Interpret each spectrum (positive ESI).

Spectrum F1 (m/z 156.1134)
* 156.1134 [55%] (C7H14N3O+ (precursor))
* 128.1183 [19%] (C6H14N3+ (CO lost))
* 123.0441 [5%]
* 95.0492 [6%] (C6H7O+ (CH7N3 lost))
* 86.0966 [100%] (C5H12N+ (C2H2N2O lost))
ID: Ion C7H14N3O+, likely [M+H]+ of C7H13N3O; structure open. (p = 0.92). Elutes at 1.1 min.
Chance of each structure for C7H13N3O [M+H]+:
  2-amino-4,4-diethyl-1H-imidazol-5-one, CCC1(CC)N=C(N)NC1=O 0.18
  2-amino-4-butyl-1,4-dihydroimidazol-5-one, CCCCC1N=C(N)NC1=O 0.14
  2-amino-4-(2-methylpropyl)-1,4-dihydroimidazol-5-one, CC(C)CC1N=C(N)NC1=O 0.10
  something else 0.58

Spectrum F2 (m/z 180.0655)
* 135.0554 [31%]
* 124.0395 [13%] (C6H6NO2+ (C3H4O lost))
* 106.0369 [4%]
* 105.0336 [100%] (C7H5O+ benzoyl)
* 96.0445 [5%] (C5H6NO+ (C4H4O2 lost))
ID: [M+H]+ of C9H9NO3: Hippuric acid, O=C(O)CNC(=O)c1ccccc1. (p = 0.91). Elutes at 1.0 min.
Chance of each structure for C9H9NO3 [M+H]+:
  Hippuric acid, O=C(O)CNC(=O)c1ccccc1 0.91
  something else 0.09

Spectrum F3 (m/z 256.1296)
* 256.1302 [9%] (C11H18N3O4+ (precursor))
* 238.1193 [9%] (C11H16N3O3+ (H2O lost))
* 214.1188 [11%] (C9H16N3O3+ (C2H2O lost))
* 210.1240 [34%] (C10H16N3O2+ (CH2O2 lost))
* 209.0966 [6%]
* 176.1266 [4%]
* 175.1232 [20%]
* 168.1134 [74%] (C8H14N3O+ (C3H4O3 lost))
* 151.0868 [100%] (C8H11N2O+ (C3H7NO3 lost))
* 148.1123 [16%] (C10H14N+ (CH4N2O4 lost))
* 112.0506 [6%] (C4H6N3O+ (C7H12O3 lost))
* 105.0336 [5%] (C7H5O+ (C4H13N3O3 lost))
* 84.0810 [34%] (C5H10N+ (C6H8N2O4 lost))
ID: Ion C11H18N3O4+, likely [M+H]+ of C11H17N3O4; structure open. (p = 0.96). Elutes at 0.9 min.
Chance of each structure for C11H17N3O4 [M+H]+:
  CC(=O)NC(CCCCNC(=O)CC#N)C(=O)O (in silico) 0.20
  [C-]#[N+]CC(=O)NCCCCC(NC(C)=O)C(=O)O (in silico) 0.03
  something else 0.77

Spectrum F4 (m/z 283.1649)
* 283.1650 [27%] (C14H23N2O4+ (precursor))
* 241.1550 [5%] (C12H21N2O3+ (C2H2O lost))
* 223.1445 [23%] (C12H19N2O2+ (C2H4O2 lost))
* 179.1266 [6%]
* 178.1229 [100%] (C11H16NO+ (C3H7NO3 lost))
* 130.0864 [20%] (C6H12NO2+ (C8H11NO2 lost))
* 126.0915 [6%] (C7H12NO+ (C7H11NO3 lost))
* 84.0810 [28%] (C5H10N+ (C9H13NO4 lost))
ID: Ion C14H23N2O4+, likely [M+H]+ of C14H22N2O4; structure open. (p = 0.75). Elutes at 0.9 min.
Chance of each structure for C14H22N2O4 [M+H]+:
  C#CCCCC(=O)NCCCCC(NC(C)=O)C(=O)O (in silico) 0.15
  2-acetamido-6-(4-ethenyl-2-oxopyrrolidin-1-yl)hexanoic acid, C=CC1CC(=O)N(CCCCC(NC(C)=O)C(=O)O)C1 0.04
  CC(=O)NC(CCCCN1CCC=C(C=O)C1)C(=O)O 0.03
  something else 0.78

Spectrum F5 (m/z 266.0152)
* 248.9888 [84%] (C8H9O5S2+ (NH3 lost))
* 248.1264 [10%]
* 220.1319 [7%]
* 177.0547 [10%]
* 169.0321 [73%] (C8H9O2S+ (H3NO3S lost))
* 151.0756 [9%]
* 148.0606 [8%] (C5H10NO4+ (C3H2OS2 lost))
* 147.0765 [8%]
* 141.0006 [100%] (C6H5O2S+ (C2H7NO3S lost))
* 136.0759 [11%] (C8H10NO+ (H2O4S2 lost))
* 131.0535 [7%]
* 130.0500 [99%] (C5H8NO3+ (C3H4O2S2 lost))
* 129.0658 [9%]
* 114.0664 [15%]
* 109.0286 [10%] (C6H5O2+ (C2H7NO3S2 lost))
* 102.0551 [6%] (C4H8NO2+ (C4H4O3S2 lost))
* 91.0543 [21%] (C7H7+ (CH5NO5S2 lost))
* 84.0446 [21%] (C4H6NO+ (C4H6O4S2 lost))
ID: Ion formula C8H12NO5S2+; adduct and structure open. (p = 0.92). Elutes at 1.1 min.

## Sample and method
Sample origin: Homo sapiens
Mass spectrometer: Q Exactive
Method: C18 positive ESI, Q Exactive
Extract: methanol
Material: urine
Clinical group: healthy
Data set: Amerindians UrbanizationGradient
